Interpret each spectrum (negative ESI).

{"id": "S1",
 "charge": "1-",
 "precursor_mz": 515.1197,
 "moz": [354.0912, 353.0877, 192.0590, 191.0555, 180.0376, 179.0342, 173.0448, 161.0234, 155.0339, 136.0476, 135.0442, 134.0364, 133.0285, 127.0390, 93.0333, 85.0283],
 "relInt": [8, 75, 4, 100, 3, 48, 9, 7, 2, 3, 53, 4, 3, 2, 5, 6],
 "assignment": ["", "C16H17O9- (loss of C9H6O3)", "", "C7H11O6-", "", "C9H7O4-", "C7H9O5-", "", "", "", "C8H7O2-", "", "", "", "", ""]}
Call: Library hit: Isochlorogenic acid A; C25H24O12; [M-H]-; O=C(C=Cc1ccc(O)c(O)c1)OC1CC(O)(C(=O)O)CC(OC(=O)C=Cc2ccc(O)c(O)c2)C1O. Alternative with the same formula: Cynarin (O=C(C=Cc1ccc(O)c(O)c1)OC1CC(OC(=O)C=Cc2ccc(O)c(O)c2)(C(=O)O)CC(O)C1O). (Organooxygen compounds). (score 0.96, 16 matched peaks). Energy setting: 27.5.

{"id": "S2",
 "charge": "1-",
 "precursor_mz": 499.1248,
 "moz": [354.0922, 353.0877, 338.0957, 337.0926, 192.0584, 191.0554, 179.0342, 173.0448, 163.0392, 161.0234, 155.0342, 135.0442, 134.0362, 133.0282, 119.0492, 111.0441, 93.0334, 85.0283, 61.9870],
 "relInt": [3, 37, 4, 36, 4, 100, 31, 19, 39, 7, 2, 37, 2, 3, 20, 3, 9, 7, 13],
 "assignment": ["", "C16H17O9- (loss of C9H6O2)", "", "C16H17O8- (loss of C9H6O3)", "", "C7H11O6-", "C9H7O4-", "C7H9O5-", "C9H7O3-", "", "", "", "", "", "", "", "", "", ""]}
Call: Ion formula C25H23O11-; adduct and structure open. Likely class: Organooxygen compounds. Energy setting: 27.5.

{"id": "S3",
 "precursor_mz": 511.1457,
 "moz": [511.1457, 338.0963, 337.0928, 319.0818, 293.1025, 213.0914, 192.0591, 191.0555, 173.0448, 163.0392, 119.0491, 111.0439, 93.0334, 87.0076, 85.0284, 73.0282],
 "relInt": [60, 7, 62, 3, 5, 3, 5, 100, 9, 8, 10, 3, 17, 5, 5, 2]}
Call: No confident match or formula. Energy setting: 27.5.

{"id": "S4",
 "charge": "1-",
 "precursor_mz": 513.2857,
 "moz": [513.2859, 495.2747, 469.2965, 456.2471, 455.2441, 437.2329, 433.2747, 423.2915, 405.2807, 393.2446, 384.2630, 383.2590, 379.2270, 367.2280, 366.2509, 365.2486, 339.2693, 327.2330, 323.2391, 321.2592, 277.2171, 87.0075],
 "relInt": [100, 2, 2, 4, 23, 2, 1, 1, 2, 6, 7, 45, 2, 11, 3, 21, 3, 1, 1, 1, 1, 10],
 "assignment": ["precursor", "", "", "", "C27H35O6- (loss of C3H6O)", "C27H33O5- (loss of C3H8O2)", "", "", "", "C26H33O3- (loss of C4H8O4)", "", "C25H35O3- (loss of C5H6O4)", "C25H31O3- (loss of C5H10O4)", "C24H31O3- (loss of C6H10O4)", "", "C25H33O2- (loss of C5H8O5)", "C24H35O- (loss of C6H6O6)", "", "", "", "", ""]}
Call: C30H41O7-; most likely C30H42O7 as [M-H]-. No structure assigned. Energy setting: 27.5.

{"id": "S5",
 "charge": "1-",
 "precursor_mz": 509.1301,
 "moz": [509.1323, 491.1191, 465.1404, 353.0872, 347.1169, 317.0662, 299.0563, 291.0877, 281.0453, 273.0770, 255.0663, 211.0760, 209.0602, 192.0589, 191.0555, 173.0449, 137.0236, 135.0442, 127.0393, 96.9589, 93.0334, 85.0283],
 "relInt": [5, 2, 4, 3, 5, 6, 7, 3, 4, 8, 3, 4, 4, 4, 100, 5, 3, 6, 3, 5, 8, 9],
 "assignment": ["precursor", "", "C22H25O11- (loss of CO2)", "", "", "C16H13O7- (loss of C7H12O6)", "C16H11O6-", "", "", "C15H13O5-", "", "C14H11O2-", "C14H9O2-", "", "C7H11O6-", "C7H9O5-", "", "", "", "", "", ""]}
Call: C23H25O13-; most likely C23H26O13 as [M-H]-. No structure assigned. Likely class: Organooxygen compounds. Energy setting: 27.5.

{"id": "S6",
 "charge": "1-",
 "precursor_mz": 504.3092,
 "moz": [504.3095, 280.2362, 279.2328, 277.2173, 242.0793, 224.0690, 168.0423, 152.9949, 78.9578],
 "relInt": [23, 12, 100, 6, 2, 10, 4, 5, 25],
 "assignment": ["precursor", "", "C18H31O2-", "C18H29O2-", "", "C7H15NO5P-", "", "C3H6O5P-", ""]}
Call: C25H47NO7P-; most likely C25H48NO7P as [M-H]-. No structure assigned. Likely class: Glycerophospholipids. Energy setting: 27.5.
Possible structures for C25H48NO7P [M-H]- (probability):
  CCCCCC=CCC=CCCCCCCCC(=O)OCC(O)COP(=O)(O)OCCN(C)C (in silico): 13%
  CCCCCC=CCC=CCCCCCCCC(=O)OC(CO)COP(=O)(O)OCCN(C)C: 13%
  not listed: 74%

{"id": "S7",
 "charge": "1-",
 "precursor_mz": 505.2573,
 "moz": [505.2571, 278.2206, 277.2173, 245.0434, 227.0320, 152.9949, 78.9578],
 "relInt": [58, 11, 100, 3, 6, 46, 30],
 "assignment": ["precursor", "", "C18H29O2-", "", "C6H12O7P-", "C3H6O5P-", ""]}
Call: Lipid: LPG 18:3 (C24H43O9P, [M-H]-). Energy setting: 27.5.

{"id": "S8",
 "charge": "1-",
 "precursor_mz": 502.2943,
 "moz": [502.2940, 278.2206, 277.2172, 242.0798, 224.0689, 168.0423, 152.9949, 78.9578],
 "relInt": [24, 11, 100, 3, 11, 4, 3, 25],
 "assignment": ["precursor", "", "C18H29O2-", "", "C7H15NO5P-", "C4H11NO4P-", "", ""]}
Call: C25H45NO7P-; most likely C25H46NO7P as [M-H]-. No structure assigned. Likely class: Glycerophospholipids. Energy setting: 27.5.
Possible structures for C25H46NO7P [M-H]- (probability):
  CCC=CCC=CCC=CCCCCCCCC(=O)OCC(O)COP(=O)(O)OCCN(C)C: 43%
  not listed: 57%

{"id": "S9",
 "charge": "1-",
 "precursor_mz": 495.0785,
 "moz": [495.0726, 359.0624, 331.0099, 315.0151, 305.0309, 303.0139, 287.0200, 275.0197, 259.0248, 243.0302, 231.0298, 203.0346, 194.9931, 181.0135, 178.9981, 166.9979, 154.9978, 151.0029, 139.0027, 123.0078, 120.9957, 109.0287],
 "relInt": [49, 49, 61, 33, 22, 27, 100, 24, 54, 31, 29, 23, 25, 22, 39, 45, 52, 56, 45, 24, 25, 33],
 "assignment": ["precursor", "C14H15O11- (loss of C7H4O3)", "", "", "C14H9O8- (loss of C7H10O6)", "", "", "C13H7O7-", "C13H7O6-", "C13H7O5-", "C12H7O5-", "C11H7O4-", "", "C8H5O5-", "", "", "", "", "", "", "", "C6H5O2-"]}
Call: C21H19O14-; most likely C21H20O14 as [M-H]-. No structure assigned. Energy setting: 27.5.

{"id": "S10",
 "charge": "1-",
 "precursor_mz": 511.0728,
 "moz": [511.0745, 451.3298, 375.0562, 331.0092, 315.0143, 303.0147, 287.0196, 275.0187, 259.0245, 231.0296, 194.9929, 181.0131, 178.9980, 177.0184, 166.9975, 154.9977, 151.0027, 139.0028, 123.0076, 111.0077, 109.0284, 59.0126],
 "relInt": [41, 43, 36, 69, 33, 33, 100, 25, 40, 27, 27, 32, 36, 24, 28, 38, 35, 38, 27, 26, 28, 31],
 "assignment": ["precursor", "", "C14H15O12- (loss of C7H4O3)", "", "", "", "", "", "C13H7O6-", "C12H7O5-", "", "", "", "C9H5O4-", "", "", "", "", "", "", "", ""]}
Call: Ion formula C21H19O15-; adduct and structure open. Energy setting: 27.5.

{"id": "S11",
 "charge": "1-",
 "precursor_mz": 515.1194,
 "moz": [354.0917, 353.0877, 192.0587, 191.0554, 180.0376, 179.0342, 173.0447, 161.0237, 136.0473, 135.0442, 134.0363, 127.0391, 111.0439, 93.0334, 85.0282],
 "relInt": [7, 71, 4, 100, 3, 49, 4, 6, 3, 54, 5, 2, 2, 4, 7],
 "assignment": ["", "C16H17O9- (loss of C9H6O3)", "", "C7H11O6-", "", "C9H7O4-", "C7H9O5-", "C9H5O3-", "", "C8H7O2-", "", "C6H7O3-", "", "", ""]}
Call: Level 2: Isochlorogenic acid A | C25H24O12 | [M-H]- | O=C(C=Cc1ccc(O)c(O)c1)OC1CC(O)(C(=O)O)CC(OC(=O)C=Cc2ccc(O)c(O)c2)C1O The spectrum does not separate it from Cynarin (O=C(C=Cc1ccc(O)c(O)c1)OC1CC(OC(=O)C=Cc2ccc(O)c(O)c2)(C(=O)O)CC(O)C1O). Compound class: Organic oxygen compounds > Organooxygen compounds. Energy setting: 27.5.

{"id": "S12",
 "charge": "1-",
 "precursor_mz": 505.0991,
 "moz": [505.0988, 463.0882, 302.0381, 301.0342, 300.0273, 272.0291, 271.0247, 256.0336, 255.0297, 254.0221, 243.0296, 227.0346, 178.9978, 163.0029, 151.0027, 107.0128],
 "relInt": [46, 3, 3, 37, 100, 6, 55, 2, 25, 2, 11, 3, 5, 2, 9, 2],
 "assignment": ["precursor", "", "", "", "C15H8O7-•", "", "", "", "", "", "C13H7O5-", "C13H7O4-", "", "", "", ""]}
Call: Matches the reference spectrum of Quercetin-3-O-glucosyl-6''-acetate. Formula C23H22O13, ion [M-H]-, structure CC(=O)OCC1OC(Oc2c(-c3ccc(O)c(O)c3)oc3cc(O)cc(O)c3c2=O)C(O)C(O)C1O. No standard was run, so an isomer is possible. Compound class: Phenylpropanoids and polyketides / Flavonoids. Energy setting: 27.5.

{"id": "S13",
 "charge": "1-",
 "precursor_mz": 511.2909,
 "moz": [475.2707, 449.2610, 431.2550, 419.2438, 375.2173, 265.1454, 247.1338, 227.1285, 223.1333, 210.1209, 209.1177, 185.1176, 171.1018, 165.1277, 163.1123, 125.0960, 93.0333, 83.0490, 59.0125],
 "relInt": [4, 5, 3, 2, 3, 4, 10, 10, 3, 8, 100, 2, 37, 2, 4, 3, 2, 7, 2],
 "assignment": ["", "", "", "", "", "", "C15H19O3-", "C12H19O4-", "", "", "C12H17O3-", "", "C9H15O3-", "", "", "", "", "", ""]}
Call: C27H43O9-; most likely C27H44O9 as [M-H]-. No structure assigned. Likely class: Fatty Acyls. Energy setting: 27.5.

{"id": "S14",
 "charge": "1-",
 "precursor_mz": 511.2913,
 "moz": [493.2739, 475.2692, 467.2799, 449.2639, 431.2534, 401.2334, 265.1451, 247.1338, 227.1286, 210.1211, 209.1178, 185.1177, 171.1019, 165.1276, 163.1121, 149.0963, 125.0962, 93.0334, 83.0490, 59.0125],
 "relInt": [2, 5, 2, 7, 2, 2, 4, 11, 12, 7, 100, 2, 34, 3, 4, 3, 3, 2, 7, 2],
 "assignment": ["", "C27H39O7- (loss of 2 H2O)", "", "", "", "", "", "C15H19O3-", "C12H19O4-", "", "C12H17O3-", "", "C9H15O3-", "", "C11H15O-", "", "", "", "", ""]}
Call: C27H43O9-; most likely C27H44O9 as [M-H]-. No structure assigned. Likely class: Fatty Acyls. Energy setting: 27.5.

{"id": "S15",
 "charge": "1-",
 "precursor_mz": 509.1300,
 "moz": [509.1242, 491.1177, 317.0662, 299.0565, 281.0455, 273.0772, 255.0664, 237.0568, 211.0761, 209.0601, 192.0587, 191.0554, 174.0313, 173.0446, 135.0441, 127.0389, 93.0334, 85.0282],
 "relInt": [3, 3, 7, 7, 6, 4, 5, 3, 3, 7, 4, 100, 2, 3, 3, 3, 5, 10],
 "assignment": ["precursor", "", "C16H13O7- (loss of C7H12O6)", "C16H11O6-", "C16H9O5-", "C15H13O5-", "C15H11O4-", "", "", "C14H9O2-", "", "C7H11O6-", "", "", "", "", "", ""]}
Call: C23H25O13-; most likely C23H26O13 as [M-H]-. No structure assigned. Likely class: Organooxygen compounds. Energy setting: 27.5.

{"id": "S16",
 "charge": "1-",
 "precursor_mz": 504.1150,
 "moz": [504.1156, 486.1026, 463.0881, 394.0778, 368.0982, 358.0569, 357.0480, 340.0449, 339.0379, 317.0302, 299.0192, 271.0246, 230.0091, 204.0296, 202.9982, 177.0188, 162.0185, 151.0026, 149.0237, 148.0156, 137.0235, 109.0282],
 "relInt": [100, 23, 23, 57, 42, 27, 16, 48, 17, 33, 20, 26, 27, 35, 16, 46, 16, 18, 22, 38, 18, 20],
 "assignment": ["precursor", "C23H20NO11- (loss of H2O)", "C21H19O12- (loss of C2H3N)", "C17H16NO10- (loss of C6H6O2)", "C16H18NO9- (loss of C7H4O3)", "C17H12NO8- (loss of C6H10O4)", "C17H11NO8-•", "", "C17H9NO7-•", "C15H9O8- (loss of C8H13NO4)", "", "", "", "C10H6NO4-", "", "C9H5O4-", "", "", "C8H5O3-", "", "C7H5O3-", ""]}
Call: C23H22NO12-; most likely C23H23NO12 as [M-H]-. No structure assigned. Energy setting: 27.5.

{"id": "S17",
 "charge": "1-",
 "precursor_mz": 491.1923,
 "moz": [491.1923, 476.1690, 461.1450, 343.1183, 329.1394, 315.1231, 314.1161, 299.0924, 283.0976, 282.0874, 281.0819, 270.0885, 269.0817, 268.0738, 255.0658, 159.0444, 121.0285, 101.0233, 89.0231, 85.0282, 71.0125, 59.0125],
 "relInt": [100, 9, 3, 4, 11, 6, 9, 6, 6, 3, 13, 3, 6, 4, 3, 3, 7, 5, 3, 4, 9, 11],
 "assignment": ["precursor", "C24H28O10-•", "C23H25O10- (loss of C2H6)", "C19H19O6- (loss of C6H12O4)", "C19H21O5- (loss of C6H10O5)", "C18H19O5- (loss of C7H12O5)", "C18H18O5-•", "C17H15O5- (loss of C8H16O5)", "C17H15O4-", "", "C17H13O4-", "", "C16H13O4-", "C16H12O4-•", "C15H11O4-", "C10H7O2-", "", "", "", "", "", ""]}
Call: C25H31O10-; most likely C25H32O10 as [M-H]-. No structure assigned. Energy setting: 27.5.

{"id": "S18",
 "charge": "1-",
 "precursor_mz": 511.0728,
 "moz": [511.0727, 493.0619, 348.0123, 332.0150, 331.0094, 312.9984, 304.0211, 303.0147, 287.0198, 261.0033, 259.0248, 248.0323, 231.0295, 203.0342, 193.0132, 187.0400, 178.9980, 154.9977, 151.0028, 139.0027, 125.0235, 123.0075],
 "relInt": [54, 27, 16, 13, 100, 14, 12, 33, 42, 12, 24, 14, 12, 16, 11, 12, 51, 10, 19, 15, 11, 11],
 "assignment": ["precursor", "C21H17O14- (loss of H2O)", "C15H8O10-•", "", "", "", "", "", "", "", "C13H7O6-", "C12H8O6-•", "C12H7O5-", "C11H7O4-", "", "C11H7O3-", "", "", "", "", "C6H5O3-", ""]}
Call: C21H19O15-; most likely C21H20O15 as [M-H]-. No structure assigned. Energy setting: 27.5.

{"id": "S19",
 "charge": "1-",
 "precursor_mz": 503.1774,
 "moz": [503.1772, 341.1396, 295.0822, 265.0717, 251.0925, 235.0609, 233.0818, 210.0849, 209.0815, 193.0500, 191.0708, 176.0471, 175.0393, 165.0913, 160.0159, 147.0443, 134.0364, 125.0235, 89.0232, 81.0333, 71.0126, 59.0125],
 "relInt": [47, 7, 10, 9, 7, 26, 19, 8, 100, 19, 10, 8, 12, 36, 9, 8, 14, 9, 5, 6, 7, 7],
 "assignment": ["precursor", "C20H21O5- (loss of C2H10O8)", "C14H15O7-", "C13H13O6-", "C13H15O5-", "C12H11O5-", "C13H13O4-", "", "C11H13O4-", "C10H9O4-", "C11H11O3-", "", "C10H7O3-", "C10H13O2-", "", "C9H7O2-", "C8H6O2-•", "C6H5O3-", "", "", "", ""]}
Call: C22H31O13-; most likely C22H32O13 as [M-H]-. No structure assigned. Energy setting: 27.5.
Possible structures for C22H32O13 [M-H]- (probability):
  Multifidol 2-[apiosyl-(1->6)-glucoside], CCC(C)C(=O)c1c(O)cc(O)cc1OC1OC(COC2OCC(O)(CO)C2O)C(O)C(O)C1O: 24%
  not listed: 76%

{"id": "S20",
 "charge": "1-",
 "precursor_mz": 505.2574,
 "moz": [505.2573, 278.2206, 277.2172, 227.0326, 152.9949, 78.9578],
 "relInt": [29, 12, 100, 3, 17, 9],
 "assignment": ["precursor", "", "C18H29O2-", "", "C3H6O5P-", ""]}
Call: Lipid: LPG 18:3 (C24H43O9P, [M-H]-). Energy setting: 27.5.

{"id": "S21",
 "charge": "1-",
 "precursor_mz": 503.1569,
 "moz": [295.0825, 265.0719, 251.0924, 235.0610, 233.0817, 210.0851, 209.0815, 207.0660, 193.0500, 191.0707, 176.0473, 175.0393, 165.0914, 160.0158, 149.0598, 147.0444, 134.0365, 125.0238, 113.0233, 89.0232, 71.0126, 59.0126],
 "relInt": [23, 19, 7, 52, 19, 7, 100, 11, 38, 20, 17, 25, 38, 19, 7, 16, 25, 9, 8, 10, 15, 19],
 "assignment": ["C14H15O7-", "C13H13O6-", "C13H15O5-", "C12H11O5-", "C13H13O4-", "", "C11H13O4-", "C11H11O4-", "C10H9O4-", "C11H11O3-", "C10H8O3-•", "C10H7O3-", "C10H13O2-", "", "", "C9H7O2-", "C8H6O2-•", "C6H5O3-", "", "", "", ""]}
Call: C25H27O11-; most likely C25H28O11 as [M-H]-. No structure assigned. Energy setting: 27.5.

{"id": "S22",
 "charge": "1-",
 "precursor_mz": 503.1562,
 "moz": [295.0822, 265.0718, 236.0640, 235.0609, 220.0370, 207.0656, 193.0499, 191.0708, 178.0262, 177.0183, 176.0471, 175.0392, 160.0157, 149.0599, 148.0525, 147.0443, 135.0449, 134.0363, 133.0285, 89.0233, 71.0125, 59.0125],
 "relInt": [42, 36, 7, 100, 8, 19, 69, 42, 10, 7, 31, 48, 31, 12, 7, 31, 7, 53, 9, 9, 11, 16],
 "assignment": ["C14H15O7-", "C13H13O6-", "", "C12H11O5-", "", "C11H11O4-", "C10H9O4-", "C11H11O3-", "", "", "C10H8O3-•", "C10H7O3-", "", "C9H9O2-", "", "C9H7O2-", "C8H7O2-", "C8H6O2-•", "", "", "", ""]}
Call: C25H27O11-; most likely C25H28O11 as [M-H]-. No structure assigned. Energy setting: 27.5.

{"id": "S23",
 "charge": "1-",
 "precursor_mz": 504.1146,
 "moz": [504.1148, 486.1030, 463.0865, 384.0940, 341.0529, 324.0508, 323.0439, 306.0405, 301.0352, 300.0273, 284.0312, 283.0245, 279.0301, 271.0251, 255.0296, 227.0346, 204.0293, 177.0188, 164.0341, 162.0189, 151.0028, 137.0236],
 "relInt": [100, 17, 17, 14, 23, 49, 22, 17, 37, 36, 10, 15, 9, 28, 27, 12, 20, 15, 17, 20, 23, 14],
 "assignment": ["precursor", "C23H20NO11- (loss of H2O)", "", "C16H18NO10- (loss of C7H4O2)", "", "C17H10NO6- (loss of C6H12O6)", "C17H9NO6-•", "", "C15H9O7-", "C15H8O7-•", "", "", "", "", "", "C13H7O4-", "C10H6NO4-", "C9H5O4-", "", "", "", "C7H5O3-"]}
Call: Ion formula C23H22NO12-; adduct and structure open. Energy setting: 27.5.

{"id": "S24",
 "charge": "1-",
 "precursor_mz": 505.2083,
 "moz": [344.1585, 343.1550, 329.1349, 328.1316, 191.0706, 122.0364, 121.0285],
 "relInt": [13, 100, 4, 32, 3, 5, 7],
 "assignment": ["", "C20H23O5- (loss of C6H10O5)", "", "C19H20O5-•", "", "", ""]}
Call: C26H33O10-; most likely C26H34O10 as [M-H]-. No structure assigned. Likely class: Lignan glycosides. Energy setting: 27.5.
Possible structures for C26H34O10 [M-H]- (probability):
  COc1cc(CC2COCC2Cc2ccc(OC3OC(CO)C(O)C(O)C3O)c(OC)c2)ccc1O (in silico): 13%
  not listed: 87%

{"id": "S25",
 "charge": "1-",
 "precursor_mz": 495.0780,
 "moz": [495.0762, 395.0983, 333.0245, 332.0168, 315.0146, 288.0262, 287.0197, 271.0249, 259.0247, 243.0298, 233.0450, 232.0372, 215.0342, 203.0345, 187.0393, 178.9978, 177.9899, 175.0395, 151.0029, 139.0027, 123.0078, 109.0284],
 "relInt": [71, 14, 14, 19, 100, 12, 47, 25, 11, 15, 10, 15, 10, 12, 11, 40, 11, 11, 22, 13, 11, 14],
 "assignment": ["precursor", "C18H19O10- (loss of C3O4)", "C15H9O9- (loss of C6H10O5)", "C15H8O9-•", "", "", "", "", "C13H7O6-", "C13H7O5-", "C12H9O5-", "C12H8O5-•", "C12H7O4-", "C11H7O4-", "C11H7O3-", "", "", "C10H7O3-", "", "", "", ""]}
Call: C21H19O14-; most likely C21H20O14 as [M-H]-. No structure assigned. Energy setting: 27.5.

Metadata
Organism listed for the study: Kadsura longipedunculata
Instrument: Q Exactive
Data set: Reference metabolome of Kadsura longipedunculata, several tissues, redundant spectra removed
